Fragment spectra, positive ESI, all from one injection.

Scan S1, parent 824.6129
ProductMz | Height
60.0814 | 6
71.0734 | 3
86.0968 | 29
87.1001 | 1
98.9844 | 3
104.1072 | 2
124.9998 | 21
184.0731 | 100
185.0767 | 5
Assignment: Composition C47H87NO8P+; not identified further. Confidence 0.99. Retention time: 3.7 min.
Peak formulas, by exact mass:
  m/z 184.0731 C5H15NO4P+
  m/z 124.9998 C2H6O4P+
  m/z 86.0968 C5H12N+
  m/z 60.0814 C3H10N+

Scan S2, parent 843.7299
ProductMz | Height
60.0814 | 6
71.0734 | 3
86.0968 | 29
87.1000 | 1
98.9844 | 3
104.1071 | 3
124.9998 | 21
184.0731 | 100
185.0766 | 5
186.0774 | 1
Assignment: Fragments are those of a sphingomyelin. Mass fits SM 44:1;O2, C49H99N2O6P, as [M+H]+. Retention time: 3.8 min.
Peak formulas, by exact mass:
  m/z 184.0731 C5H15NO4P+
  m/z 124.9998 C2H6O4P+
  m/z 86.0968 C5H12N+
  m/z 60.0814 C3H10N+

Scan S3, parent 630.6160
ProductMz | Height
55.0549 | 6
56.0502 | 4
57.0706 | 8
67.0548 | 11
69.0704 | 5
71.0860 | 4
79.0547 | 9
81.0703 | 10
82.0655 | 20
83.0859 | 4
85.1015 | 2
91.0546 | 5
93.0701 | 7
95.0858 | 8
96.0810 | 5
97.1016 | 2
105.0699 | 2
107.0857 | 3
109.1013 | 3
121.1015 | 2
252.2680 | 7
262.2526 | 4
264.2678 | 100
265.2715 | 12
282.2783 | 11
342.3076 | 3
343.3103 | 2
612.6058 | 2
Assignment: Fragments are those of a ceramide. Mass fits Cer 18:1;O2/24:1, C42H81NO3, as [M+H-H2O]+. Retention time: 4.1 min.
Peak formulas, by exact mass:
  m/z 96.0810 C6H10N+
  m/z 95.0858 C7H11+
  m/z 93.0701 C7H9+
  m/z 91.0546 C7H7+
  m/z 82.0655 C5H8N+
  m/z 81.0703 C6H9+
  m/z 79.0547 C6H7+
  m/z 69.0704 C5H9+
  m/z 67.0548 C5H7+
  m/z 57.0706 C4H9+
  m/z 56.0502 C3H6N+
  m/z 55.0549 C4H7+

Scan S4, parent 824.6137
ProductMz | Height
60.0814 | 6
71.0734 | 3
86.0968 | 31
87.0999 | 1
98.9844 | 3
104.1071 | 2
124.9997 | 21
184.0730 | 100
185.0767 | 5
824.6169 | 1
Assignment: Composition C47H87NO8P+; not identified further. Confidence 0.99. Retention time: 4.1 min.
Peak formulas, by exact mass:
  m/z 824.6169 C47H87NO8P+ (precursor)
  m/z 184.0730 C5H15NO4P+
  m/z 124.9997 C2H6O4P+
  m/z 86.0968 C5H12N+
  m/z 60.0814 C3H10N+

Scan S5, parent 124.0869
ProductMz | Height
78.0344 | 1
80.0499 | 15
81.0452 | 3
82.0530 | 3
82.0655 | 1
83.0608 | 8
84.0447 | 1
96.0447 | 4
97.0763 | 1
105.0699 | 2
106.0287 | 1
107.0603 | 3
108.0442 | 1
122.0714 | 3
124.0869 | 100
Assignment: Composition C6H10N3+; not identified further. Likely class: Diazines. Confidence 1.00. Retention time: 4.1 min.
Peak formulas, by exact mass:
  m/z 124.0869 C6H10N3+ (precursor)
  m/z 107.0603 C6H7N2+ (loss of NH3)
  m/z 83.0608 C4H7N2+ (loss of C2H3N)
  m/z 81.0452 C4H5N2+ (loss of C2H5N)
  m/z 80.0499 C5H6N+ (loss of CH4N2)
  m/z 78.0344 C5H4N+ (loss of CH6N2)

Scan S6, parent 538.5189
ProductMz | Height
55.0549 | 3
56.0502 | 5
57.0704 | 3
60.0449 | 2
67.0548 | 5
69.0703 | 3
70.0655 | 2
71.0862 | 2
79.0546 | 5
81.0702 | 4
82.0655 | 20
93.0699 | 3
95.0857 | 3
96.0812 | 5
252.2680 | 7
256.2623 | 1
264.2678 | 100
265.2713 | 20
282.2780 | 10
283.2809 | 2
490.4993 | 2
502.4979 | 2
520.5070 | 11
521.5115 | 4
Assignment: Lipid: Cer 18:1;O2/16:0 (C34H67NO3, [M+H]+). Retention time: 4.2 min.
Peak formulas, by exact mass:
  m/z 96.0812 C6H10N+
  m/z 82.0655 C5H8N+
  m/z 81.0702 C6H9+
  m/z 79.0546 C6H7+
  m/z 67.0548 C5H7+
  m/z 56.0502 C3H6N+

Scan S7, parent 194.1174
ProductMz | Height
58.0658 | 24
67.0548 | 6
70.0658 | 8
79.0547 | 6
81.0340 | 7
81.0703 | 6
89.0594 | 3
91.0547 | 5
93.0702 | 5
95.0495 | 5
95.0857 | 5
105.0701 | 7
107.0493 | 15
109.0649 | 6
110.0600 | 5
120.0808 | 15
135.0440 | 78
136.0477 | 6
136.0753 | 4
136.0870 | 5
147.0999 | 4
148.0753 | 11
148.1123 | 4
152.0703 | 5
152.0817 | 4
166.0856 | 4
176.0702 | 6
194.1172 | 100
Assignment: Composition C11H16NO2+; not identified further. Confidence 1.00. Retention time: 4.0 min.
Peak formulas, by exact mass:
  m/z 194.1172 C11H16NO2+ (precursor)
  m/z 152.0703 C8H10NO2+ (loss of C3H6)
  m/z 148.1123 C10H14N+ (loss of CH2O2)
  m/z 148.0753 C9H10NO+ (loss of C2H6O)
  m/z 136.0753 C8H10NO+ (loss of C3H6O)
  m/z 135.0440 C8H7O2+ (loss of C3H9N)
  m/z 120.0808 C8H10N+ (loss of C3H6O2)
  m/z 110.0600 C6H8NO+ (loss of C5H8O)
  m/z 109.0649 C7H9O+ (loss of C4H7NO)
  m/z 107.0493 C7H7O+ (loss of C4H9NO)
  m/z 105.0701 C8H9+ (loss of C3H7NO2)
  m/z 95.0857 C7H11+ (loss of C4H5NO2)
  m/z 95.0495 C6H7O+ (loss of C5H9NO)
  m/z 93.0702 C7H9+
  m/z 91.0547 C7H7+
  m/z 81.0703 C6H9+
  m/z 81.0340 C5H5O+
  m/z 79.0547 C6H7+
  m/z 70.0658 C4H8N+
  m/z 67.0548 C5H7+
  m/z 58.0658 C3H8N+

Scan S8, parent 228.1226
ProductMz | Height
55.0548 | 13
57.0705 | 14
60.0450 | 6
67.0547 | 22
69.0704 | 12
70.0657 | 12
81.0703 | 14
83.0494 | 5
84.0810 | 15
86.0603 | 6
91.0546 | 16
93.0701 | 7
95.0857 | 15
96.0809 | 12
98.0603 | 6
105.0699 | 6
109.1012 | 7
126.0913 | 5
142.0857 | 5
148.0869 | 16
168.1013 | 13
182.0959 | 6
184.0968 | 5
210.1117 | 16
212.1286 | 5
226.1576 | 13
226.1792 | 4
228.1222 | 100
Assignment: Composition C11H18NO4+; not identified further. Confidence 0.95. Retention time: 4.0 min.
Peak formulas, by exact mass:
  m/z 228.1222 C11H18NO4+ (precursor)
  m/z 184.0968 C9H14NO3+ (loss of C2H4O)
  m/z 168.1013 C9H14NO2+ (loss of C2H4O2)
  m/z 142.0857 C7H12NO2+ (loss of C4H6O2)
  m/z 126.0913 C7H12NO+
  m/z 109.1012 C8H13+
  m/z 105.0699 C8H9+
  m/z 98.0603 C5H8NO+
  m/z 96.0809 C6H10N+
  m/z 95.0857 C7H11+
  m/z 93.0701 C7H9+
  m/z 91.0546 C7H7+
  m/z 86.0603 C4H8NO+
  m/z 84.0810 C5H10N+
  m/z 83.0494 C5H7O+
  m/z 81.0703 C6H9+
  m/z 70.0657 C4H8N+
  m/z 69.0704 C5H9+
  m/z 67.0547 C5H7+
  m/z 60.0450 C2H6NO+
  m/z 57.0705 C4H9+
  m/z 55.0548 C4H7+

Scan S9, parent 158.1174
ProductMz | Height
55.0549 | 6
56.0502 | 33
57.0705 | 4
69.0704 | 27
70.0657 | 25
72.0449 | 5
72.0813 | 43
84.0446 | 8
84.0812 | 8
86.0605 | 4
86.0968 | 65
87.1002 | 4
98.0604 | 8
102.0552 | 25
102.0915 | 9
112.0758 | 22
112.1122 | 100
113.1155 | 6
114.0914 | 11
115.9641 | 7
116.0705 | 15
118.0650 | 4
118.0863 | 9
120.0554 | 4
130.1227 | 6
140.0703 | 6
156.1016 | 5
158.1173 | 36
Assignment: Likely formula C8H15NO2 ([M+H]+, ion C8H16NO2+). Confidence 0.85. Retention time: 3.8 min.
Peak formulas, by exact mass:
  m/z 158.1173 C8H16NO2+ (precursor)
  m/z 130.1227 C7H16NO+ (loss of CO)
  m/z 118.0863 C5H12NO2+ (loss of C3H4)
  m/z 116.0705 C5H10NO2+ (loss of C3H6)
  m/z 114.0914 C6H12NO+ (loss of C2H4O)
  m/z 112.1122 C7H14N+ (loss of CH2O2)
  m/z 112.0758 C6H10NO+ (loss of C2H6O)
  m/z 102.0915 C5H12NO+ (loss of C3H4O)
  m/z 102.0552 C4H8NO2+ (loss of C4H8)
  m/z 98.0604 C5H8NO+ (loss of C3H8O)
  m/z 86.0968 C5H12N+ (loss of C3H4O2)
  m/z 86.0605 C4H8NO+ (loss of C4H8O)
  m/z 84.0812 C5H10N+ (loss of C3H6O2)
  m/z 84.0446 C4H6NO+ (loss of C4H10O)
  m/z 72.0813 C4H10N+ (loss of C4H6O2)
  m/z 72.0449 C3H6NO+ (loss of C5H10O)
  m/z 70.0657 C4H8N+ (loss of C4H8O2)
  m/z 69.0704 C5H9+ (loss of C3H7NO2)
  m/z 56.0502 C3H6N+
  m/z 55.0549 C4H7+
Structure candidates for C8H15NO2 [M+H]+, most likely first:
  2-(ethenylamino)-4-methylpentanoic acid, C=CNC(CC(C)C)C(=O)O (13%)
  2-methyl-4-(2-methylpropyl)-1,3-oxazolidin-5-one, CC(C)CC1NC(C)OC1=O (4%)
  something else (83%)

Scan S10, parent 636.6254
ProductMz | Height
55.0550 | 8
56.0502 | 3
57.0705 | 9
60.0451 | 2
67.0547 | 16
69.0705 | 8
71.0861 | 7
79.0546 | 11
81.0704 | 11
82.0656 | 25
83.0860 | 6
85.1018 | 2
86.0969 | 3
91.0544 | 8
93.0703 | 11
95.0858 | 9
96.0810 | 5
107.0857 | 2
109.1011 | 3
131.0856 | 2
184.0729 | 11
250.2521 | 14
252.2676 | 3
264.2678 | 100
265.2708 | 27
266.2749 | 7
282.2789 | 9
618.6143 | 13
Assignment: Level 3: Cer 18:1;O2/23:0 | C41H81NO3 | [M+H]+. Retention time: 4.0 min.
Peak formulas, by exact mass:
  m/z 282.2789 C18H36NO+
  m/z 96.0810 C6H10N+
  m/z 95.0858 C7H11+
  m/z 93.0703 C7H9+
  m/z 91.0544 C7H7+
  m/z 83.0860 C6H11+
  m/z 82.0656 C5H8N+
  m/z 81.0704 C6H9+
  m/z 79.0546 C6H7+
  m/z 71.0861 C5H11+
  m/z 69.0705 C5H9+
  m/z 67.0547 C5H7+
  m/z 57.0705 C4H9+
  m/z 55.0550 C4H7+

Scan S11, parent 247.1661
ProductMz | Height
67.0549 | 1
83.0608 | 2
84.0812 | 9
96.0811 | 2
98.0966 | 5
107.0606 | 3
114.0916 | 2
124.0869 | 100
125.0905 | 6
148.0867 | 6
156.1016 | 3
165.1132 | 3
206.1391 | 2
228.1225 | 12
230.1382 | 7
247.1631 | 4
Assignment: Composition C12H19N6+; not identified further. Confidence 0.99. Retention time: 4.2 min.
Peak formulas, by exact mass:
  m/z 148.0867 C8H10N3+ (loss of C4H9N3)
  m/z 124.0869 C6H10N3+
  m/z 98.0966 C6H12N+
  m/z 84.0812 C5H10N+

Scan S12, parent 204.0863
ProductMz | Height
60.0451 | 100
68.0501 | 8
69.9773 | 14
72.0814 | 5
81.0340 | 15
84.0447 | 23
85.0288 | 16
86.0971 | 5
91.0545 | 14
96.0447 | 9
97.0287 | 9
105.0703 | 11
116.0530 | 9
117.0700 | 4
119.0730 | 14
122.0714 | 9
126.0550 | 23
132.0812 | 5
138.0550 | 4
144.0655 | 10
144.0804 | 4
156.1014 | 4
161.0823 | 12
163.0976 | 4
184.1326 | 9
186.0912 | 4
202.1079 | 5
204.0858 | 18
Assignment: Composition C8H14NO5+; not identified further. Confidence 0.99. Retention time: 3.9 min.
Peak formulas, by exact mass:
  m/z 204.0858 C8H14NO5+ (precursor)
  m/z 144.0655 C6H10NO3+ (loss of C2H4O2)
  m/z 138.0550 C7H8NO2+ (loss of CH6O3)
  m/z 126.0550 C6H8NO2+ (loss of C2H6O3)
  m/z 97.0287 C5H5O2+
  m/z 96.0447 C5H6NO+
  m/z 91.0545 C7H7+
  m/z 86.0971 C5H12N+
  m/z 85.0288 C4H5O2+
  m/z 84.0447 C4H6NO+
  m/z 81.0340 C5H5O+
  m/z 72.0814 C4H10N+
  m/z 68.0501 C4H6N+
  m/z 60.0451 C2H6NO+

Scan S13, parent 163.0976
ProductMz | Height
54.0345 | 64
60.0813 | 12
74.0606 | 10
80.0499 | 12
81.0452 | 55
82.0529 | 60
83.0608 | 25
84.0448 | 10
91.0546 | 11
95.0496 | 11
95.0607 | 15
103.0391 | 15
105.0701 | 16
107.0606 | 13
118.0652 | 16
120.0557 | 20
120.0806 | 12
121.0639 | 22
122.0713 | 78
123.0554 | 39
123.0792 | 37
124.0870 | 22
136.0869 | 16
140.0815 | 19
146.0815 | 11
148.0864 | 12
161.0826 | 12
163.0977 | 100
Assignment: Composition C8H11N4+; not identified further. Confidence 1.00. Retention time: 3.8 min.
Peak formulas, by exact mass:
  m/z 163.0977 C8H11N4+ (precursor)
  m/z 136.0869 C7H10N3+ (loss of HCN)
  m/z 124.0870 C6H10N3+ (loss of C2HN)
  m/z 123.0792 C6H9N3+•
  m/z 122.0713 C6H8N3+ (loss of C2H3N)
  m/z 121.0639 C6H7N3+•
  m/z 120.0557 C6H6N3+ (loss of C2H5N)
  m/z 107.0606 C6H7N2+ (loss of C2H4N2)
  m/z 95.0607 C5H7N2+ (loss of C3H4N2)
  m/z 83.0608 C4H7N2+ (loss of C4H4N2)
  m/z 81.0452 C4H5N2+ (loss of C4H6N2)
  m/z 80.0499 C5H6N+ (loss of C3H5N3)
  m/z 54.0345 C3H4N+

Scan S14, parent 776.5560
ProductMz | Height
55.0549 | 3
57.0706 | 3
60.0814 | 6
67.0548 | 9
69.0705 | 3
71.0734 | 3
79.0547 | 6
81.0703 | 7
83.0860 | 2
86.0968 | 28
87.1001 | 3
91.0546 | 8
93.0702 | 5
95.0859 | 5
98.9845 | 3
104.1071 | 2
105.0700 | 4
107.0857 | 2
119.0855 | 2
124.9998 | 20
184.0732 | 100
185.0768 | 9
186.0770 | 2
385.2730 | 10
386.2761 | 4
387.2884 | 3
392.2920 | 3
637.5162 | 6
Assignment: Composition C45H79NO7P+; not identified further. Confidence 0.98. Retention time: 3.9 min.
Peak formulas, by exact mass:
  m/z 637.5162 C35H74O7P+
  m/z 184.0732 C5H15NO4P+
  m/z 124.9998 C2H6O4P+
  m/z 95.0859 C7H11+
  m/z 93.0702 C7H9+
  m/z 91.0546 C7H7+
  m/z 86.0968 C5H12N+
  m/z 81.0703 C6H9+
  m/z 79.0547 C6H7+
  m/z 67.0548 C5H7+
  m/z 60.0814 C3H10N+

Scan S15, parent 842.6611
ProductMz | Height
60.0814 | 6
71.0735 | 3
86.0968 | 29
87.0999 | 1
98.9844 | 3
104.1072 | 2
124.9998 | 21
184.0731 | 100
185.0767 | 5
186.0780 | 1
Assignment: phosphatidylcholine; PC 40:2; C48H92NO8P; [M+H]+. Only the total of carbons and double bonds is known. Retention time: 3.7 min.
Peak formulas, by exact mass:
  m/z 184.0731 C5H15NO4P+
  m/z 124.9998 C2H6O4P+
  m/z 86.0968 C5H12N+
  m/z 60.0814 C3H10N+

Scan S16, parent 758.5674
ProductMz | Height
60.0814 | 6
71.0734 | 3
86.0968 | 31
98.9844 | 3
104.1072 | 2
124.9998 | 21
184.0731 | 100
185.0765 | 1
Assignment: PC 34:2, C42H80NO8P, [M+H]+; phosphatidylcholine by its class-specific fragments. Retention time: 3.8 min.
Peak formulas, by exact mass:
  m/z 184.0731 C5H15NO4P+
  m/z 124.9998 C2H6O4P+
  m/z 86.0968 C5H12N+
  m/z 60.0814 C3H10N+

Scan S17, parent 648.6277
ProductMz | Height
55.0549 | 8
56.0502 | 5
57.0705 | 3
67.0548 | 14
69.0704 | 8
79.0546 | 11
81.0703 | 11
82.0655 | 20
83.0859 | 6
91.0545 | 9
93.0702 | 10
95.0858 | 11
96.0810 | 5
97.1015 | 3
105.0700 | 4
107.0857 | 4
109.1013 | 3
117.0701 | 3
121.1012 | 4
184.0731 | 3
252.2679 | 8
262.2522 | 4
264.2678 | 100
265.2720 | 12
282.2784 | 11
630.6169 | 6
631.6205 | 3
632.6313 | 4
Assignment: Cer 18:1;O2/24:1, C42H81NO3, [M+H]+; ceramide by its class-specific fragments. Retention time: 4.1 min.
Peak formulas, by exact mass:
  m/z 107.0857 C8H11+
  m/z 105.0700 C8H9+
  m/z 96.0810 C6H10N+
  m/z 95.0858 C7H11+
  m/z 93.0702 C7H9+
  m/z 91.0545 C7H7+
  m/z 83.0859 C6H11+
  m/z 82.0655 C5H8N+
  m/z 81.0703 C6H9+
  m/z 79.0546 C6H7+
  m/z 69.0704 C5H9+
  m/z 67.0548 C5H7+
  m/z 56.0502 C3H6N+
  m/z 55.0549 C4H7+

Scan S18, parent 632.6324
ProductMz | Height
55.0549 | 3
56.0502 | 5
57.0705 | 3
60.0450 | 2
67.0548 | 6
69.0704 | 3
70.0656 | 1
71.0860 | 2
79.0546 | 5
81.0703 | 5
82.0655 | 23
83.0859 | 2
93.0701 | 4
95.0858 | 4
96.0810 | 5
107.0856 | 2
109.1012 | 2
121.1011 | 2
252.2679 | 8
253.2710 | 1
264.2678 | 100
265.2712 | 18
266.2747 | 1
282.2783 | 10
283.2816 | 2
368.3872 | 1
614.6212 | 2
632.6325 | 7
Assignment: ceramide; Cer 18:1;O2/24:0; C42H83NO3; [M+H-H2O]+. Double-bond positions are not determined. Retention time: 3.9 min.
Peak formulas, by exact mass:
  m/z 632.6325 C42H82NO2+ (precursor)
  m/z 96.0810 C6H10N+
  m/z 82.0655 C5H8N+
  m/z 81.0703 C6H9+
  m/z 79.0546 C6H7+
  m/z 67.0548 C5H7+
  m/z 56.0502 C3H6N+

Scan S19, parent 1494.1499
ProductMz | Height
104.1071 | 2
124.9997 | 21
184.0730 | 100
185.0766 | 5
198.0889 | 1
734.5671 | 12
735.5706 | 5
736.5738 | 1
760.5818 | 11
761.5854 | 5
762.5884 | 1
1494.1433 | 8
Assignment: Unknown. Retention time: 4.1 min.

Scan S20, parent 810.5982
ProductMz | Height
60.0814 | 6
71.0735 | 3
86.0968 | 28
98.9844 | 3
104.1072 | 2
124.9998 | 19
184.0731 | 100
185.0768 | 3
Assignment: Lipid: PC 38:4 (C46H84NO8P, [M+H]+). Retention time: 4.2 min.
Peak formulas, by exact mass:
  m/z 184.0731 C5H15NO4P+
  m/z 124.9998 C2H6O4P+
  m/z 86.0968 C5H12N+
  m/z 60.0814 C3H10N+

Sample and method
Instrument: Q Exactive Plus
This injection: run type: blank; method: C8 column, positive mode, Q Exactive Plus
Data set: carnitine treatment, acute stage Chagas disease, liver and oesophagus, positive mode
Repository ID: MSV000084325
